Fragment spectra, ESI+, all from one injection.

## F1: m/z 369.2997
81.0704 ... 38% (C6H9+), 83.0861 ... 32% (C6H11+), 95.0860 ... 68% (C7H11+)
97.1016 ... 36% (C7H13+), 107.0859 ... 33% (C8H11+), 109.1015 ... 74% (C8H13+)
111.1171 ... 31% (C8H15+), 121.1014 ... 40%, 123.1169 ... 54% (C9H15+)
135.1168 ... 34% (C10H15+), 137.0961 ... 32%, 207.1743 ... 29% (C14H23O+ (C8H18O3 lost))
291.2680 ... 61% (C20H35O+ (C2H6O3 lost)), 319.2628 ... 100% (C21H35O2+ (CH6O2 lost))
ID: Likely formula C22H40O4 ([M+H]+, ion C22H41O4+). Class: Fatty Acyls. RT 11.0 min.

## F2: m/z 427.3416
81.0705 ... 26% (C6H9+), 83.0861 ... 24% (C6H11+), 95.0860 ... 54% (C7H11+)
97.1016 ... 15% (C7H13+), 107.0859 ... 37% (C8H11+), 109.1015 ... 100% (C8H13+)
121.1015 ... 28%, 123.1169 ... 52% (C9H15+), 135.1169 ... 21% (C10H15+)
137.1326 ... 17% (C10H17+), 149.1324 ... 21% (C11H17+), 151.1482 ... 19% (C11H19+)
163.1476 ... 15% (C12H19+), 359.2959 ... 19%
ID: Likely formula C25H46O5 ([M+H]+, ion C25H47O5+). RT 11.0 min.

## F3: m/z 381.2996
81.0705 ... 26% (C6H9+), 83.0861 ... 31% (C6H11+), 95.0860 ... 48% (C7H11+)
97.1016 ... 24% (C7H13+), 107.0859 ... 20% (C8H11+), 109.1015 ... 56% (C8H13+)
121.1015 ... 23%, 123.1171 ... 49% (C9H15+), 137.1326 ... 19% (C10H17+)
151.1118 ... 41% (C10H15O+), 209.1538 ... 20% (C13H21O2+ (C10H20O2 lost)), 321.2787 ... 54% (C21H37O2+ (C2H4O2 lost))
331.2634 ... 21% (C22H35O2+ (CH6O2 lost)), 349.2737 ... 100% (C22H37O3+ (CH4O lost))
ID: Composition C23H41O4+; not identified further. RT 11.1 min.

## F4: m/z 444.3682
81.0705 ... 34% (C6H9+), 83.0861 ... 35% (C6H11+), 95.0860 ... 63% (C7H11+)
97.1017 ... 26% (C7H13+), 107.0858 ... 26% (C8H11+), 109.1015 ... 100% (C8H13+)
111.1170 ... 21% (C8H15+), 113.0600 ... 34% (C6H9O2+), 121.1014 ... 23%
123.1170 ... 61% (C9H15+), 137.1325 ... 30% (C10H17+), 149.1327 ... 21% (C11H17+)
151.1481 ... 24% (C11H19+), 349.3101 ... 33% (C23H41O2+ (C2H9NO3 lost))
ID: Likely formula C25H46O5 ([M+NH4]+, ion C25H50NO5+). RT 11.1 min.

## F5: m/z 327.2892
81.0705 ... 38% (C6H9+), 83.0861 ... 43% (C6H11+), 95.0860 ... 81% (C7H11+)
97.1016 ... 42% (C7H13+), 107.0859 ... 23% (C8H11+), 109.1015 ... 100% (C8H13+)
111.1171 ... 33% (C8H15+), 121.1014 ... 19%, 123.1170 ... 57% (C9H15+)
135.1170 ... 21% (C10H15+ (C10H24O3 lost)), 137.1325 ... 56% (C10H17+ (C10H22O3 lost)), 149.1327 ... 37% (C11H17+ (C9H22O3 lost))
151.1484 ... 15% (C11H19+ (C9H20O3 lost)), 163.1480 ... 17% (C12H19+ (C8H20O3 lost))
ID: Composition C20H39O3+; not identified further. RT 11.1 min.

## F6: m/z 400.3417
81.0705 ... 18% (C6H9+), 83.0861 ... 19% (C6H11+), 95.0860 ... 41% (C7H11+)
97.1016 ... 18% (C7H13+), 109.1015 ... 47% (C8H13+), 111.1171 ... 18% (C8H15+)
121.1014 ... 20%, 123.1170 ... 42% (C9H15+), 137.0961 ... 20%
137.1324 ... 17% (C10H17+), 155.1067 ... 26% (C9H15O2+), 305.2837 ... 33% (C21H37O+ (C2H9NO3 lost))
333.2786 ... 100% (C22H37O2+ (CH9NO2 lost)), 369.2998 ... 27% (C22H41O4+ (CH5N lost))
ID: Likely formula C23H42O4 ([M+NH4]+, ion C23H46NO4+). RT 11.1 min.

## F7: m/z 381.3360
81.0705 ... 40% (C6H9+), 83.0861 ... 30% (C6H11+), 95.0860 ... 66% (C7H11+)
107.0858 ... 24% (C8H11+), 109.1015 ... 100% (C8H13+), 121.1013 ... 31%
123.1170 ... 50% (C9H15+), 135.1169 ... 22% (C10H15+), 137.1324 ... 27% (C10H17+)
149.1325 ... 21% (C11H17+), 151.1480 ... 21% (C11H19+), 331.2631 ... 22%
349.2737 ... 64%, 363.3272 ... 26%
ID: Composition C24H45O3+; not identified further. RT 11.1 min.

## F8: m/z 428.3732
81.0705 ... 33% (C6H9+), 83.0861 ... 21% (C6H11+), 95.0861 ... 69% (C7H11+)
107.0859 ... 21% (C8H11+), 109.1015 ... 100% (C8H13+), 121.1014 ... 27%
123.1170 ... 55% (C9H15+), 135.1170 ... 26% (C10H15+), 137.1326 ... 25% (C10H17+)
149.1325 ... 25% (C11H17+), 151.1481 ... 20% (C11H19+), 191.1791 ... 18% (C14H23+)
361.3104 ... 28% (C24H41O2+ (CH9NO2 lost)), 379.3210 ... 70% (C24H43O3+ (CH7NO lost))
ID: Composition C25H50NO4+; not identified further. RT 11.1 min.

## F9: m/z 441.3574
81.0704 ... 38% (C6H9+), 83.0861 ... 32% (C6H11+), 95.0860 ... 72% (C7H11+)
97.1017 ... 26% (C7H13+), 107.0859 ... 32% (C8H11+), 109.1015 ... 100% (C8H13+)
121.1014 ... 36%, 123.1170 ... 76% (C9H15+), 135.1169 ... 27% (C10H15+)
137.1325 ... 27% (C10H17+), 151.1486 ... 25% (C11H19+), 163.1484 ... 24% (C12H19+)
363.3258 ... 26% (C24H43O2+ (C2H6O3 lost)), 373.3109 ... 30% (C25H41O2+ (CH8O3 lost))
ID: Likely formula C26H48O5 ([M+H]+, ion C26H49O5+). RT 11.2 min.

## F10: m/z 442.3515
81.0705 ... 29% (C6H9+), 83.0861 ... 44% (C6H11+), 95.0860 ... 67% (C7H11+)
97.1016 ... 22% (C7H13+), 107.0859 ... 26% (C8H11+), 109.1015 ... 100% (C8H13+)
121.1014 ... 35%, 123.1170 ... 78% (C9H15+), 135.1169 ... 26% (C10H15+)
137.1324 ... 33% (C10H17+), 149.1325 ... 39% (C11H17+), 151.1481 ... 26% (C11H19+)
375.3261 ... 55%, 393.3372 ... 32%
ID: Likely formula C25H44O5 ([M+NH4]+, ion C25H48NO5+). Class: Prenol lipids. RT 11.2 min.

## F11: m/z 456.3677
81.0705 ... 41% (C6H9+), 83.0861 ... 39% (C6H11+), 95.0860 ... 81% (C7H11+)
97.1016 ... 24% (C7H13+), 107.0858 ... 33% (C8H11+), 109.1015 ... 100% (C8H13+)
121.1013 ... 49%, 123.1170 ... 88% (C9H15+), 135.1171 ... 32% (C10H15+)
137.1328 ... 29% (C10H17+), 149.1324 ... 24% (C11H17+), 361.3099 ... 27% (C24H41O2+ (C2H9NO3 lost))
379.3209 ... 30% (C24H43O3+ (C2H7NO2 lost)), 389.3039 ... 28%
ID: Composition C26H50NO5+; not identified further. RT 11.2 min.

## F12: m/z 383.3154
81.0705 ... 42% (C6H9+), 83.0860 ... 22% (C6H11+), 95.0860 ... 64% (C7H11+)
97.1017 ... 26% (C7H13+), 107.0858 ... 33% (C8H11+), 109.1015 ... 73% (C8H13+)
121.1013 ... 40%, 123.1169 ... 43% (C9H15+), 135.1169 ... 29% (C10H15+)
137.0961 ... 25%, 149.1324 ... 28% (C11H17+), 163.1479 ... 21% (C12H19+)
305.2834 ... 18% (C21H37O+ (C2H6O3 lost)), 333.2785 ... 100% (C22H37O2+ (CH6O2 lost))
ID: Likely formula C23H42O4 ([M+H]+, ion C23H43O4+). RT 11.2 min.

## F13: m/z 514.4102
81.0705 ... 49% (C6H9+), 83.0861 ... 38% (C6H11+), 95.0860 ... 82% (C7H11+)
97.1017 ... 34% (C7H13+), 107.0859 ... 42% (C8H11+), 109.1015 ... 100% (C8H13+)
121.1014 ... 56%, 123.1170 ... 68% (C9H15+), 135.1167 ... 37% (C10H15+)
137.1326 ... 37% (C10H17+), 387.3253 ... 80% (C26H43O2+ (C3H13NO4 lost)), 415.3210 ... 34% (C27H43O3+ (C2H13NO3 lost))
419.3523 ... 43% (C27H47O3+ (C2H9NO3 lost)), 447.3457 ... 54%
ID: Likely formula C29H52O6 ([M+NH4]+, ion C29H56NO6+). RT 11.2 min.

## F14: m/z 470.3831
81.0705 ... 38% (C6H9+), 83.0862 ... 37% (C6H11+), 95.0860 ... 82% (C7H11+)
107.0856 ... 35% (C8H11+), 109.1016 ... 100% (C8H13+), 121.1015 ... 47%
123.1170 ... 68% (C9H15+), 133.1012 ... 30%, 135.1169 ... 41% (C10H15+)
137.1324 ... 36% (C10H17+), 149.1326 ... 27% (C11H17+), 375.3266 ... 33% (C25H43O2+ (C2H9NO3 lost))
385.3105 ... 36% (C26H41O2+ (CH11NO3 lost)), 403.3215 ... 61% (C26H43O3+ (CH9NO2 lost))
ID: Likely formula C27H48O5 ([M+NH4]+, ion C27H52NO5+). RT 11.2 min.

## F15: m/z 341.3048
81.0705 ... 47% (C6H9+), 83.0861 ... 88% (C6H11+), 95.0860 ... 66% (C7H11+)
97.1016 ... 95% (C7H13+), 107.0859 ... 29% (C8H11+), 109.1015 ... 100% (C8H13+)
111.1172 ... 72% (C8H15+), 121.1014 ... 26%, 123.1170 ... 59% (C9H15+)
125.1327 ... 28% (C9H17+), 129.0914 ... 22% (C7H13O2+), 135.1168 ... 25% (C10H15+)
137.1325 ... 44% (C10H17+), 149.1325 ... 38% (C11H17+ (C10H24O3 lost))
ID: Composition C21H41O3+; not identified further. RT 11.2 min.

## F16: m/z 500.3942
81.0704 ... 38% (C6H9+), 83.0862 ... 28% (C6H11+), 95.0860 ... 77% (C7H11+)
97.0653 ... 27% (C6H9O+), 97.1014 ... 31% (C7H13+), 109.0651 ... 28% (C7H9O+)
109.1015 ... 84% (C8H13+), 113.0601 ... 36% (C6H9O2+), 121.1015 ... 37%
123.0806 ... 100%, 123.1169 ... 73% (C9H15+), 137.1325 ... 26% (C10H17+)
241.1430 ... 57% (C13H21O4+), 423.3460 ... 40% (C26H47O4+ (C2H7NO2 lost))
ID: Likely formula C28H50O6 ([M+NH4]+, ion C28H54NO6+). RT 11.2 min.

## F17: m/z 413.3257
81.0704 ... 30% (C6H9+), 83.0861 ... 27% (C6H11+), 95.0860 ... 62% (C7H11+)
97.1017 ... 23% (C7H13+), 107.0860 ... 26% (C8H11+), 109.1015 ... 100% (C8H13+)
121.1014 ... 32%, 123.1170 ... 43% (C9H15+), 135.1166 ... 25% (C10H15+)
137.0962 ... 20%, 137.1326 ... 20% (C10H17+), 151.1479 ... 26% (C11H19+)
331.2628 ... 33%, 413.3233 ... 83% (C24H45O5+ precursor)
ID: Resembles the [M+H]+ spectrum of MG 18:2 (m/z 355.2843); the precursor differs by +C3H6O. 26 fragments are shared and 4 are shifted. So [M+H]+ of C24H44O5. The formula is firmer than the structure. RT 11.2 min.

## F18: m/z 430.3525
81.0705 ... 30% (C6H9+), 83.0861 ... 29% (C6H11+), 95.0860 ... 62% (C7H11+)
97.1016 ... 25% (C7H13+), 109.1015 ... 100% (C8H13+), 121.1014 ... 34%
123.1169 ... 51% (C9H15+), 149.1325 ... 25% (C11H17+), 151.1481 ... 27% (C11H19+)
303.2680 ... 25% (C21H35O+ (C3H13NO4 lost)), 321.2785 ... 25% (C21H37O2+ (C3H11NO3 lost)), 331.2628 ... 68% (C22H35O2+ (C2H13NO3 lost))
349.2734 ... 27% (C22H37O3+ (C2H11NO2 lost)), 363.2888 ... 24% (C23H39O3+ (CH9NO2 lost))
ID: Composition C24H48NO5+; not identified further. RT 11.2 min.

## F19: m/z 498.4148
81.0704 ... 33% (C6H9+), 83.0861 ... 32% (C6H11+), 95.0860 ... 67% (C7H11+)
107.0860 ... 28% (C8H11+), 109.1015 ... 100% (C8H13+), 121.1014 ... 36%
123.1170 ... 67% (C9H15+), 135.1170 ... 27% (C10H15+), 137.0960 ... 37%
149.1324 ... 29% (C11H17+), 151.1480 ... 28% (C11H19+), 403.3577 ... 39% (C27H47O2+ (C2H9NO3 lost))
431.3542 ... 71%, 449.3666 ... 29%
ID: Likely formula C29H52O5 ([M+NH4]+, ion C29H56NO5+). RT 11.3 min.

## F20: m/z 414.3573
81.0704 ... 20% (C6H9+), 83.0861 ... 14% (C6H11+), 95.0860 ... 41% (C7H11+)
107.0858 ... 16% (C8H11+), 109.1015 ... 51% (C8H13+), 111.0807 ... 14% (C7H11O+)
121.1013 ... 16%, 123.1170 ... 29% (C9H15+), 135.1168 ... 14% (C10H15+)
137.1325 ... 17% (C10H17+), 149.1324 ... 15% (C11H17+), 319.2990 ... 15% (C22H39O+ (C2H9NO3 lost))
329.2839 ... 14% (C23H37O+ (CH11NO3 lost)), 347.2943 ... 100% (C23H39O2+ (CH9NO2 lost))
ID: Composition C24H48NO4+; not identified further. RT 11.3 min.

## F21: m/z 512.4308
81.0705 ... 43% (C6H9+), 83.0861 ... 45% (C6H11+), 95.0860 ... 77% (C7H11+)
97.1015 ... 26% (C7H13+), 107.0859 ... 35% (C8H11+), 109.1015 ... 100% (C8H13+)
121.1014 ... 44%, 123.1169 ... 66% (C9H15+), 135.1171 ... 34% (C10H15+)
137.1326 ... 38% (C10H17+), 149.1325 ... 31% (C11H17+), 417.3741 ... 49% (C28H49O2+ (C2H9NO3 lost))
427.3607 ... 30%, 445.3698 ... 78%
ID: Likely formula C30H54O5 ([M+NH4]+, ion C30H58NO5+). RT 11.3 min.

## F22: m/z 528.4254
83.0861 ... 22% (C6H11+), 95.0860 ... 40% (C7H11+), 109.1015 ... 53% (C8H13+)
121.1015 ... 27%, 123.0805 ... 20%, 123.1170 ... 47% (C9H15+)
373.3465 ... 37%, 383.3315 ... 22% (C27H43O+ (C3H15NO5 lost)), 401.3413 ... 100% (C27H45O2+ (C3H13NO4 lost))
411.3278 ... 20%, 419.3517 ... 38% (C27H47O3+ (C3H11NO3 lost)), 429.3363 ... 33% (C28H45O3+ (C2H13NO3 lost))
433.3670 ... 59% (C28H49O3+ (C2H9NO3 lost)), 461.3614 ... 60%
ID: Likely formula C30H54O6 ([M+NH4]+, ion C30H58NO6+). RT 11.3 min.

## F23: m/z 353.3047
81.0705 ... 23% (C6H9+), 83.0861 ... 16% (C6H11+), 85.0653 ... 23% (C5H9O+)
95.0860 ... 50% (C7H11+), 97.1016 ... 14% (C7H13+), 107.0859 ... 14% (C8H11+)
109.1015 ... 100% (C8H13+), 121.1014 ... 22%, 123.1170 ... 67% (C9H15+)
135.1169 ... 12% (C10H15+), 137.1325 ... 19% (C10H17+), 149.1325 ... 20% (C11H17+)
151.1481 ... 26% (C11H19+), 163.1481 ... 12% (C12H19+ (C10H22O3 lost))
ID: Composition C22H41O3+; not identified further. RT 11.3 min.

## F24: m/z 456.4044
81.0705 ... 31% (C6H9+), 83.0861 ... 23% (C6H11+), 95.0860 ... 65% (C7H11+)
97.1017 ... 20% (C7H13+), 109.1015 ... 100% (C8H13+), 121.1014 ... 21%
123.1171 ... 79% (C9H15+), 135.1171 ... 22% (C10H15+), 137.1325 ... 39% (C10H17+)
149.1325 ... 21% (C11H17+), 151.1481 ... 29% (C11H19+), 379.3575 ... 40% (C25H47O2+ (C2H7NO2 lost))
389.3426 ... 29% (C26H45O2+ (CH9NO2 lost)), 407.3531 ... 60% (C26H47O3+ (CH7NO lost))
ID: Likely formula C27H50O4 ([M+NH4]+, ion C27H54NO4+). RT 11.3 min.

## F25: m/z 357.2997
81.0705 ... 19% (C6H9+), 83.0861 ... 16% (C6H11+), 95.0860 ... 32% (C7H11+)
97.1016 ... 15% (C7H13+), 109.1015 ... 35% (C8H13+), 111.0809 ... 9% (C7H11O+)
111.1170 ... 8% (C8H15+), 121.1013 ... 10%, 123.1170 ... 100% (C9H15+)
137.1325 ... 14% (C10H17+), 163.1481 ... 13% (C12H19+ (C9H22O4 lost)), 247.2419 ... 15% (C18H31+ (C3H10O4 lost))
265.2522 ... 16% (C18H33O+ (C3H8O3 lost)), 297.2789 ... 15% (C19H37O2+ (C2H4O2 lost))
ID: Likely formula C21H40O4 ([M+H]+, ion C21H41O4+). RT 11.3 min.

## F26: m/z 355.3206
81.0705 ... 33% (C6H9+), 83.0861 ... 46% (C6H11+), 95.0860 ... 57% (C7H11+)
97.1017 ... 57% (C7H13+), 109.1015 ... 68% (C8H13+), 111.1171 ... 35% (C8H15+)
121.1015 ... 18%, 123.1171 ... 100% (C9H15+), 125.1327 ... 16% (C9H17+)
137.1326 ... 18% (C10H17+), 149.1328 ... 15% (C11H17+), 151.1482 ... 18% (C11H19+)
163.1481 ... 12% (C12H19+ (C10H24O3 lost)), 177.1640 ... 12% (C13H21+ (C9H22O3 lost))
ID: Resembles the [M+H]+ spectrum of Lactobacillic acid (CCCCCCC1CC1CCCCCCCCCC(=O)O, m/z 297.2788); the precursor differs by +C3H6O. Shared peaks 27, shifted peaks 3. Ion C22H43O3+, neutral C22H42O3. The formula is firmer than the structure. RT 11.4 min.

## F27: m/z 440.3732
81.0704 ... 23% (C6H9+), 83.0861 ... 32% (C6H11+), 95.0860 ... 48% (C7H11+)
97.1016 ... 29% (C7H13+), 107.0859 ... 24% (C8H11+), 109.1015 ... 72% (C8H13+)
111.0444 ... 58% (C6H7O2+), 113.0600 ... 37% (C6H9O2+), 121.1013 ... 38%
123.1170 ... 100% (C9H15+), 135.1169 ... 23% (C10H15+), 137.1325 ... 21% (C10H17+)
373.3102 ... 64% (C25H41O2+ (CH9NO2 lost)), 391.3206 ... 31% (C25H43O3+ (CH7NO lost))
ID: Composition C26H50NO4+; not identified further. RT 11.4 min.

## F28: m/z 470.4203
81.0705 ... 29% (C6H9+), 83.0861 ... 32% (C6H11+), 95.0860 ... 64% (C7H11+)
97.1016 ... 26% (C7H13+), 109.1015 ... 100% (C8H13+), 121.1013 ... 29%
123.1170 ... 80% (C9H15+), 137.1325 ... 30% (C10H17+), 149.1325 ... 30% (C11H17+)
151.1481 ... 56% (C11H19+), 191.1794 ... 24% (C14H23+), 393.3728 ... 50% (C26H49O2+ (C2H7NO2 lost))
403.3579 ... 44% (C27H47O2+ (CH9NO2 lost)), 421.3685 ... 42% (C27H49O3+ (CH7NO lost))
ID: Likely formula C28H52O4 ([M+NH4]+, ion C28H56NO4+). RT 11.4 min.

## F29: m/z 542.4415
81.0705 ... 42% (C6H9+), 83.0862 ... 44% (C6H11+), 95.0860 ... 88% (C7H11+)
107.0859 ... 42% (C8H11+), 109.1015 ... 100% (C8H13+), 121.1013 ... 47%
123.1170 ... 69% (C9H15+), 135.1169 ... 32% (C10H15+), 149.1323 ... 33% (C11H17+)
415.3571 ... 75% (C28H47O2+ (C3H13NO4 lost)), 433.3684 ... 36% (C28H49O3+ (C3H11NO3 lost)), 443.3522 ... 39% (C29H47O3+ (C2H13NO3 lost))
447.3848 ... 42% (C29H51O3+ (C2H9NO3 lost)), 475.3763 ... 56%
ID: Likely formula C31H56O6 ([M+NH4]+, ion C31H60NO6+). RT 11.4 min.

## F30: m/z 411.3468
81.0705 ... 44% (C6H9+), 83.0861 ... 39% (C6H11+), 95.0860 ... 82% (C7H11+)
97.1017 ... 39% (C7H13+), 107.0859 ... 39% (C8H11+), 109.1015 ... 100% (C8H13+)
121.1014 ... 47%, 123.1170 ... 72% (C9H15+), 135.1169 ... 35% (C10H15+)
137.1325 ... 32% (C10H17+), 149.1326 ... 38% (C11H17+), 163.1483 ... 27% (C12H19+)
177.1635 ... 28% (C13H21+), 361.3098 ... 83% (C24H41O2+ (CH6O2 lost))
ID: Likely formula C25H46O4 ([M+H]+, ion C25H47O4+). RT 11.4 min.

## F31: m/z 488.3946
81.0705 ... 32% (C6H9+), 83.0861 ... 39% (C6H11+), 95.0860 ... 60% (C7H11+)
107.0859 ... 44% (C8H11+), 109.1016 ... 66% (C8H13+), 111.0808 ... 50% (C7H11O+)
113.0599 ... 100% (C6H9O2+), 121.1015 ... 35%, 123.1170 ... 42% (C9H15+)
125.0962 ... 37% (C8H13O+), 135.1171 ... 32% (C10H15+), 149.1325 ... 29% (C11H17+)
347.2943 ... 31%, 379.3197 ... 35%
ID: Composition C27H54NO6+; not identified further. This ion alone may not settle the call. RT 11.4 min.

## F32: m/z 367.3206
81.0704 ... 25% (C6H9+), 83.0862 ... 18% (C6H11+), 85.0654 ... 18% (C5H9O+)
95.0860 ... 49% (C7H11+), 97.1017 ... 14% (C7H13+), 107.0859 ... 16% (C8H11+)
109.1015 ... 100% (C8H13+), 121.1014 ... 20%, 123.1170 ... 44% (C9H15+)
135.1169 ... 17% (C10H15+), 137.1325 ... 29% (C10H17+), 149.1324 ... 19% (C11H17+)
151.1482 ... 29% (C11H19+), 177.1639 ... 19% (C13H21+ (C10H22O3 lost))
ID: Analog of FA 20:2; mass difference +58.0419, +C3H6O. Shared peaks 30, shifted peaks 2. Formula C23H42O3, [M+H]+. The link is tentative. RT 11.4 min.

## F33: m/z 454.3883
81.0705 ... 47% (C6H9+), 83.0862 ... 31% (C6H11+), 95.0860 ... 82% (C7H11+)
107.0858 ... 34% (C8H11+), 109.1015 ... 100% (C8H13+), 121.1014 ... 42%
123.1170 ... 70% (C9H15+), 135.1169 ... 32% (C10H15+), 137.1325 ... 76% (C10H17+)
149.1325 ... 38% (C11H17+), 163.1481 ... 29% (C12H19+), 177.1637 ... 29% (C13H21+)
387.3260 ... 75% (C26H43O2+ (CH9NO2 lost)), 405.3375 ... 61% (C26H45O3+ (CH7NO lost))
ID: Likely formula C27H48O4 ([M+NH4]+, ion C27H52NO4+). RT 11.5 min.

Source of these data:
Source given for the study: environmental samples
MS platform: Q Exactive
Setting: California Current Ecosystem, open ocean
Extract: solid-phase extraction, PPL cartridge
Material: seawater dissolved organic matter
Study: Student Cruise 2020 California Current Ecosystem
